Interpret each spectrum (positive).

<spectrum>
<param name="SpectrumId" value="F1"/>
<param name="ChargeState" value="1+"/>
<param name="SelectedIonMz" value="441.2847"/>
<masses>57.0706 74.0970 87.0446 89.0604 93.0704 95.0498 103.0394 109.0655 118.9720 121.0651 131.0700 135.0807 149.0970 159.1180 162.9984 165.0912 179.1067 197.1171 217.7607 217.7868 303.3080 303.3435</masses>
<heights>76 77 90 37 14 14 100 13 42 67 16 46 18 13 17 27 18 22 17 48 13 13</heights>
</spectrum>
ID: Likely formula C24H40O7 ([M+H]+, ion C24H41O7+). Observed at 604 s.
Fragment ions: m/z 57.0706 C4H9+; m/z 87.0446 C4H7O2+; m/z 93.0704 C7H9+; m/z 95.0498 C6H7O+; m/z 103.0394 C4H7O3+; m/z 109.0655 C7H9O+; m/z 121.0651 C8H9O+; m/z 131.0700 C6H11O3+; m/z 135.0807 C9H11O+; m/z 149.0970 C10H13O+; m/z 159.1180 C12H15+; m/z 165.0912 C10H13O2+; m/z 179.1067 C11H15O2+; m/z 197.1171 C11H17O3+
Structure candidates for C24H40O7 [M+H]+, most likely first: 29% CCCCCCCCc1ccc(OCCOCCOCCOCCOCC(=O)O)cc1; 4% CCCCCC(C)(C)c1ccc(OCCOCCOCCOCCOCC(=O)O)cc1; 3% CC(C)(C)CC(C)(C)c1ccc(OCCOCCOCCOCCOCC(=O)O)cc1 (in silico); 64% something else

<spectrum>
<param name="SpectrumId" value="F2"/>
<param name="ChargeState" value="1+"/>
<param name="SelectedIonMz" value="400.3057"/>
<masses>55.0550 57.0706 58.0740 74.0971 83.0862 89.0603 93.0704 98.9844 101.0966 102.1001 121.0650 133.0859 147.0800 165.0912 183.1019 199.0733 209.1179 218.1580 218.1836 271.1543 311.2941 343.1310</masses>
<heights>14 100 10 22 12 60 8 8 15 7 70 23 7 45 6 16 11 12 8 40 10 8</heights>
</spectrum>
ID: Composition C22H42NO5+; not identified further. Observed at 604 s.
Fragment ions: m/z 55.0550 C4H7+; m/z 57.0706 C4H9+; m/z 83.0862 C6H11+; m/z 93.0704 C7H9+; m/z 101.0966 C6H13O+; m/z 121.0650 C8H9O+; m/z 147.0800 C10H11O+; m/z 165.0912 C10H13O2+; m/z 183.1019 C10H15O3+; m/z 209.1179 C12H17O3+; m/z 271.1543 C14H23O5+

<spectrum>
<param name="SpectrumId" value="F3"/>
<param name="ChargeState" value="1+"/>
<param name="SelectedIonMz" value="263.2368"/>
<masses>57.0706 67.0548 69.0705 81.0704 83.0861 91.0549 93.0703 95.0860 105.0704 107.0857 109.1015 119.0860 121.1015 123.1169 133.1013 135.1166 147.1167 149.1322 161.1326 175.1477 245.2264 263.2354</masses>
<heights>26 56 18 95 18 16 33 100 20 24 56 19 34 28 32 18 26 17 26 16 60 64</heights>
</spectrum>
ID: Putatively 2,4,6-Tri-tert-butylphenol (C18H30O, [M+H]+): CC(C)(C)c1cc(C(C)(C)C)c(O)c(C(C)(C)C)c1. (Benzenoids > Benzene and substituted derivatives). Observed at 606 s.
Fragment ions: m/z 57.0706 C4H9+; m/z 67.0548 C5H7+; m/z 69.0705 C5H9+; m/z 81.0704 C6H9+; m/z 83.0861 C6H11+; m/z 91.0549 C7H7+; m/z 93.0703 C7H9+; m/z 95.0860 C7H11+; m/z 105.0704 C8H9+; m/z 107.0857 C8H11+; m/z 109.1015 C8H13+; m/z 119.0860 C9H11+; m/z 121.1015 C9H13+; m/z 123.1169 C9H15+; m/z 133.1013 C10H13+; m/z 135.1166 C10H15+; m/z 147.1167 C11H15+; m/z 149.1322 C11H17+; m/z 161.1326 C12H17+; m/z 245.2264 C18H29+ (loss of H2O); m/z 263.2354 C18H31O+ (precursor)

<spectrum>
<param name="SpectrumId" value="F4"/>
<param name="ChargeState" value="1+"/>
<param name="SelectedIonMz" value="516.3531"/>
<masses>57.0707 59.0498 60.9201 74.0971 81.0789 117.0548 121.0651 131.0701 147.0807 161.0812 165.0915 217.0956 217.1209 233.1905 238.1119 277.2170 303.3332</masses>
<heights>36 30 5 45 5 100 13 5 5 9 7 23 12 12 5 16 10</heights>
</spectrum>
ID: Composition C27H50NO8+; not identified further. Class: Benzene and substituted derivatives. Observed at 624 s.
Fragment ions: m/z 57.0707 C4H9+; m/z 59.0498 C3H7O+; m/z 117.0548 C5H9O3+; m/z 121.0651 C8H9O+; m/z 131.0701 C6H11O3+; m/z 147.0807 C10H11O+; m/z 161.0812 C7H13O4+; m/z 165.0915 C10H13O2+; m/z 233.1905 C16H25O+; m/z 277.2170 C18H29O2+

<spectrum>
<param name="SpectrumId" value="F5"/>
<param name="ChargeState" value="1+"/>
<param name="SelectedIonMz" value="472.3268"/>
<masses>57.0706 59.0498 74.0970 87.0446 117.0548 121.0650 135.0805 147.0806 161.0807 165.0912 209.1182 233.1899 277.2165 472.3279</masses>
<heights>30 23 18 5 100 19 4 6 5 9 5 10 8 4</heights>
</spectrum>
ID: Likely formula C25H42O7 ([M+NH4]+, ion C25H46NO7+). Class: Benzene and substituted derivatives. Observed at 625 s.
Fragment ions: m/z 57.0706 C4H9+; m/z 59.0498 C3H7O+; m/z 87.0446 C4H7O2+; m/z 117.0548 C5H9O3+; m/z 121.0650 C8H9O+; m/z 135.0805 C9H11O+; m/z 147.0806 C10H11O+; m/z 161.0807 C7H13O4+; m/z 165.0912 C10H13O2+; m/z 209.1182 C12H17O3+; m/z 233.1899 C16H25O+; m/z 277.2165 C18H29O2+; m/z 472.3279 C25H46NO7+ (precursor)
Structure candidates for C25H42O7 [M+NH4]+, most likely first: 21% COC(=O)COCCOCCOCCOCCOc1ccc(C(C)(C)CC(C)(C)C)cc1 (in silico); 4% CCCCCCCCc1ccc(OCCOCCOCCOCCOCC(=O)OC)cc1; 75% something else

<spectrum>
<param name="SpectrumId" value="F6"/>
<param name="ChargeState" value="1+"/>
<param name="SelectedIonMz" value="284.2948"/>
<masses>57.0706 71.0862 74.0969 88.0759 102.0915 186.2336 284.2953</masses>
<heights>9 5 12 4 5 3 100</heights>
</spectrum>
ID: Likely formula C18H37NO ([M+H]+, ion C18H38NO+). Observed at 679 s.
Fragment ions: m/z 57.0706 C4H9+; m/z 71.0862 C5H11+; m/z 74.0969 C4H12N+; m/z 88.0759 C4H10NO+; m/z 102.0915 C5H12NO+; m/z 284.2953 C18H38NO+ (precursor)
Structure candidates for C18H37NO [M+H]+, most likely first: 42% N,N-diethyltetradecanamide, CCCCCCCCCCCCCC(=O)N(CC)CC; 58% something else

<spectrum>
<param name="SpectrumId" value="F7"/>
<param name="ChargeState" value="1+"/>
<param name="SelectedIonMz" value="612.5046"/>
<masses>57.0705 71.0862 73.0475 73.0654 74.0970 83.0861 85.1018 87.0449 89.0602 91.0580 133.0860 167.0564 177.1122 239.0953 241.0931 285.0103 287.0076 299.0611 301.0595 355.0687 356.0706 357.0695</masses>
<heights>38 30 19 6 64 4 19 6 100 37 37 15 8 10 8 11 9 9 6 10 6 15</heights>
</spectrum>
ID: Composition C32H70NO9+; not identified further. Observed at 680 s.
Fragment ions: m/z 57.0705 C4H9+; m/z 71.0862 C5H11+; m/z 73.0654 C4H9O+; m/z 83.0861 C6H11+; m/z 85.1018 C6H13+; m/z 87.0449 C4H7O2+; m/z 167.0564 C5H11O6+; m/z 241.0931 C8H17O8+

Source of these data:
Source given for the study: environmental samples
Instrument: Q Exactive HF
Preparation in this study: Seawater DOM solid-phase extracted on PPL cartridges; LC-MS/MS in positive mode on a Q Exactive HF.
Setting: incubation experiment E3
Material: seawater dissolved organic matter
Extract: PPL solid-phase extraction
Method: LC-MS/MS positive mode, Q Exactive HF
Dataset: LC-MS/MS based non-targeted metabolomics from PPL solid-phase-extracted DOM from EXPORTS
